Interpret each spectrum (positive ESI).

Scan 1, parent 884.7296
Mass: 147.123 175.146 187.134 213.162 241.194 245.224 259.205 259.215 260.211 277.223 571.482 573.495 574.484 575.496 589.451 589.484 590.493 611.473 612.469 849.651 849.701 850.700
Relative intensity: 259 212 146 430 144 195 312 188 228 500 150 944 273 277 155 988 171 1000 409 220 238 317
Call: Composition C55H98NO7+; not identified further. Likely class: Glycerolipids. Eluted at 6.8 min. Collision energy 20.
Annotated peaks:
187.134: C10H19O3+
241.194: C18H25+
259.205: C18H27O+
574.484: C36H64NO4+
589.484: C37H65O5+
590.493: C37H66O5+•
611.473: C35H65NO7+•
849.701: C55H93O6+ loss of H2O + NH3
850.700: C55H94O6+•

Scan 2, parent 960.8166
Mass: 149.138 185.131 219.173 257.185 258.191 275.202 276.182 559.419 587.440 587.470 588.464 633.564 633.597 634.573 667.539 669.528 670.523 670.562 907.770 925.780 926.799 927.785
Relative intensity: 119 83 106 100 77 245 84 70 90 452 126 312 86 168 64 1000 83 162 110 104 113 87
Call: C59H106O8, seen as [M+NH4]+: TG 56:4;O2. Sum composition; the individual chains are not resolved. Belongs to triacylglycerol. Eluted at 7.1 min. Collision energy 20.
Annotated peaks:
219.173: C15H23O+
275.202: C18H27O2+
559.419: C31H59O8+
587.470: C37H63O5+
588.464: C36H62NO5+
633.564: C37H77O7+
669.528: C39H73O8+
670.523: C38H72NO8+
670.562: C39H76NO7+
907.770: C59H103O6+ loss of 2 H2O + NH3
925.780: C59H105O7+ loss of H2O + NH3
926.799: C59H106O7+•

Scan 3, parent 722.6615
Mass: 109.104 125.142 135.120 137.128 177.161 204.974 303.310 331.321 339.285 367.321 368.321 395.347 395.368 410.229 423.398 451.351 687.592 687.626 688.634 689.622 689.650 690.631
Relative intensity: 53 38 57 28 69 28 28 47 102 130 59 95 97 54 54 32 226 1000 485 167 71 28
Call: Ion C45H88NO5+, likely [M+NH4]+ of C45H84O5; structure open. Likely class: Glycerolipids. Eluted at 7.1 min. Collision energy 20.
Annotated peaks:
331.321: C20H43O3+
367.321: C23H43O3+
395.368: C29H47+
687.626: C45H83O4+ loss of H2O + NH3
688.634: C45H84O4+•

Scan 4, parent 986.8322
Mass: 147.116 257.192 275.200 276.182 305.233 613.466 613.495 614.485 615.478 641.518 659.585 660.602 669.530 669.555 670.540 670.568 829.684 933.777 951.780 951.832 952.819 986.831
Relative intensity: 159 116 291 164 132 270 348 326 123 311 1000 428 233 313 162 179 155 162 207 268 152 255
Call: Composition C61H112NO8+; not identified further. Likely class: Glycerolipids. Eluted at 7.2 min. Collision energy 20.
Annotated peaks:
147.116: C11H15+
275.200: C18H27O2+
305.233: C16H33O5+
613.466: C35H65O8+
660.602: C43H80O4+•
669.530: C39H73O8+
670.540: C42H72NO5+
829.684: C51H91NO7+•
986.831: C61H112NO8+ precursor

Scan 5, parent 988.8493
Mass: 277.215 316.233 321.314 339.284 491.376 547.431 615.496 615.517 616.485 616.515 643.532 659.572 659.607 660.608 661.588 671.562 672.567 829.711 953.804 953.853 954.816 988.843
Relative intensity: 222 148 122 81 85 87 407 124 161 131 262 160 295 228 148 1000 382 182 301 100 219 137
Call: Composition C61H114NO8+; not identified further. Likely class: Fatty Acyls. Eluted at 7.4 min. Collision energy 20.
Annotated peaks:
277.215: C18H29O2+
321.314: C22H41O+
615.496: C39H67O5+
615.517: C36H71O7+
616.515: C35H70NO7+
643.532: C41H71O5+
660.608: C43H80O4+•
671.562: C43H75O5+
829.711: C52H95NO6+•
954.816: C60H108NO7+ loss of CH6O
988.843: C61H114NO8+ precursor

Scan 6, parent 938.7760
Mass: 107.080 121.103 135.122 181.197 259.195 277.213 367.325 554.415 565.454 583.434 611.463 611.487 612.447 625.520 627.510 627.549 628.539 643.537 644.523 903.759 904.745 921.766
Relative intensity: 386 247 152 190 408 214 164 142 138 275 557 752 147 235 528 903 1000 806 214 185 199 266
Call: Composition C57H105NNaO7+; not identified further. Another ion of the same compound would help confirm this. Eluted at 7.4 min. Collision energy 20.
Annotated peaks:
277.213: C16H30NaO2+
367.325: C26H41N+•
583.434: C35H60NaO5+
611.463: C37H64NaO5+

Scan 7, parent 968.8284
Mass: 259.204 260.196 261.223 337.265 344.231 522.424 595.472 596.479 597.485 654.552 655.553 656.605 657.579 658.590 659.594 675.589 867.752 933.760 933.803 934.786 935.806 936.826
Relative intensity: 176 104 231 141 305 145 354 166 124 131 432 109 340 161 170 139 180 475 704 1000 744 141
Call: Not annotated. Eluted at 7.5 min. Collision energy 20.

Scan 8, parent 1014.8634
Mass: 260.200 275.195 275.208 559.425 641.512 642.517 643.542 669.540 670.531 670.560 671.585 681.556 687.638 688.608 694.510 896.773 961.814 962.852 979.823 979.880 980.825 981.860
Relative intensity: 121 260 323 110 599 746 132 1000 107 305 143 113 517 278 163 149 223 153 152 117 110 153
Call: No annotation. Eluted at 7.5 min. Collision energy 20.

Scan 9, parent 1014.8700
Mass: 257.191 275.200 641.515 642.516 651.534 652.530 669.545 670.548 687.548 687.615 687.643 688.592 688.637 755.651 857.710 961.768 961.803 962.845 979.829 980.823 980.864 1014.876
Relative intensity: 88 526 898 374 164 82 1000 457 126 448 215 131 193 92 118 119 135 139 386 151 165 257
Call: No annotation. Eluted at 7.5 min. Collision energy 20.

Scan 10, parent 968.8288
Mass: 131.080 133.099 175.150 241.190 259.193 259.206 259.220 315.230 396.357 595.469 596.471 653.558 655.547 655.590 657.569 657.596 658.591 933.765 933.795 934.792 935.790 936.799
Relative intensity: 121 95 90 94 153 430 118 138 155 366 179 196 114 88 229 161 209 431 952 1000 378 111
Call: No annotation. Eluted at 7.5 min. Collision energy 20.

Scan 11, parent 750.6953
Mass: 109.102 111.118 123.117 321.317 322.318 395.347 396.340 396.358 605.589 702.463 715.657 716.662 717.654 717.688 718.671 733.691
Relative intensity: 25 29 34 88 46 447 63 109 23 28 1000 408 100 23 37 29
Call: DG 44:2, C47H88O5, [M+NH4]+ (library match). Eluted at 7.5 min. Collision energy 20.
Annotated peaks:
109.102: C8H13+
123.117: C9H15+
321.317: C22H41O+
605.589: C40H77O3+ loss of C7H15NO2
715.657: C47H87O4+ loss of H2O + NH3
718.671: C46H88NO4+ loss of CH4O

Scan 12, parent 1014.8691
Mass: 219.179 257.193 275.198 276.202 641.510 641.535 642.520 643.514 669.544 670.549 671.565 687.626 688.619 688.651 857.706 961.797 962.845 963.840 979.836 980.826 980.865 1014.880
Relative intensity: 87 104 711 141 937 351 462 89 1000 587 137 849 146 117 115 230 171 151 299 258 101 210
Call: Unassigned. Eluted at 7.6 min. Collision energy 20.

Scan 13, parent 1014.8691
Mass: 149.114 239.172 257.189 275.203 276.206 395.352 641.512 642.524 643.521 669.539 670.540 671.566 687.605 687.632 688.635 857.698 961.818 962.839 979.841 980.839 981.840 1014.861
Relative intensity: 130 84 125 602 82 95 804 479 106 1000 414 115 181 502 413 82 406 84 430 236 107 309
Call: No confident match or formula. Eluted at 7.6 min. Collision energy 20.

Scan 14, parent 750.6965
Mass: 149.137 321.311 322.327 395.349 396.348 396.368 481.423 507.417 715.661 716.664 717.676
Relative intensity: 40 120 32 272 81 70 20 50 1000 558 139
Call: [M+NH4]+ of DG 22:1_22:1, C47H88O5 (rule-based lipid annotation). Chain lengths come from the fragments; sn-positions and double-bond positions are open. Eluted at 7.6 min. Collision energy 20.
Annotated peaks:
396.348: C24H46NO3+
715.661: C47H87O4+ loss of H2O + NH3
716.664: C47H88O4+•

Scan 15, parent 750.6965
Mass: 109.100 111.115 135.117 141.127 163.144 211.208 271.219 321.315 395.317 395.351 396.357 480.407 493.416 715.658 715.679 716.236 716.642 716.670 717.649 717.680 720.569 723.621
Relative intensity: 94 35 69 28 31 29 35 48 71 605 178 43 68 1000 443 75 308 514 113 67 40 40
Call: Composition C47H92NO5+; not identified further. Likely class: Glycerolipids. Eluted at 7.6 min. Collision energy 20.
Annotated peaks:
135.117: C10H15+
321.315: C22H41O+
395.317: C24H43O4+
395.351: C25H47O3+
480.407: C29H54NO4+
715.658: C47H87O4+ loss of H2O + NH3
715.679: C47H89NO3+•
716.670: C47H88O4+•

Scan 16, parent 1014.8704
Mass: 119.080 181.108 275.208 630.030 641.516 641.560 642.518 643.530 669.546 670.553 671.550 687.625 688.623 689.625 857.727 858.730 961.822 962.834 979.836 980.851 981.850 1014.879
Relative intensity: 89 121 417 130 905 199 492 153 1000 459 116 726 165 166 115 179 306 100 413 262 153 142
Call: Unknown. Eluted at 7.6 min. Collision energy 20.

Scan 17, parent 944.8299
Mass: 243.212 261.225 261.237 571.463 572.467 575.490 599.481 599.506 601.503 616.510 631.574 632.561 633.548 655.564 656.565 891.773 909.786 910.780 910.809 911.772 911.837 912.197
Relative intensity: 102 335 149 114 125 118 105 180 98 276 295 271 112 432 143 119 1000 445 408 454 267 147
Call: Not annotated. Eluted at 7.6 min. Collision energy 20.

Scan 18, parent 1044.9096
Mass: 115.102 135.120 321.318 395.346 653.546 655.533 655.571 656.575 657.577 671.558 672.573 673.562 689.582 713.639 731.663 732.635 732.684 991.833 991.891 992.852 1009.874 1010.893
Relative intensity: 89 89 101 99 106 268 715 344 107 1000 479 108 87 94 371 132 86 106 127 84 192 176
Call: Unassigned. Eluted at 7.6 min. Collision energy 20.

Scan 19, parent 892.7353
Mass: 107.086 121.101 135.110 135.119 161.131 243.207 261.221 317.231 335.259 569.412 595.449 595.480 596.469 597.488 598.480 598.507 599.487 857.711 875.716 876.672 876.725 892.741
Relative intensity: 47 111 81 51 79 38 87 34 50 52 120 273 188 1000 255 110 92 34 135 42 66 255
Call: Composition C57H98NO6+; not identified further. Likely class: Glycerolipids. Eluted at 7.7 min. Collision energy 20.
Annotated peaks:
107.086: C8H11+
121.101: C9H13+
261.221: C18H29O+
335.259: C21H35O3+
595.480: C35H65NO6+•
596.469: C38H62NO4+
597.488: C39H65O4+
598.480: C38H64NO4+
598.507: C35H68NO6+
875.716: C57H95O6+ loss of NH3
892.741: C57H98NO6+ precursor

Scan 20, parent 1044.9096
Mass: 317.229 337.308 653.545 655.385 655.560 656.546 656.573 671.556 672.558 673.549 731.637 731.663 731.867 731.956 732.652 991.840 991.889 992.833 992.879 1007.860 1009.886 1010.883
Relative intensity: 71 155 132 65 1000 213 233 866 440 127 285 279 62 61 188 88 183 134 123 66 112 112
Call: Not annotated. Eluted at 7.7 min. Collision energy 20.

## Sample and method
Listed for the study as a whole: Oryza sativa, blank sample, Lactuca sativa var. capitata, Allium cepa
MS platform: Waters Xevo G2 Q-Tof
This injection: tissue: seed; organism: Brassica napus
Dataset: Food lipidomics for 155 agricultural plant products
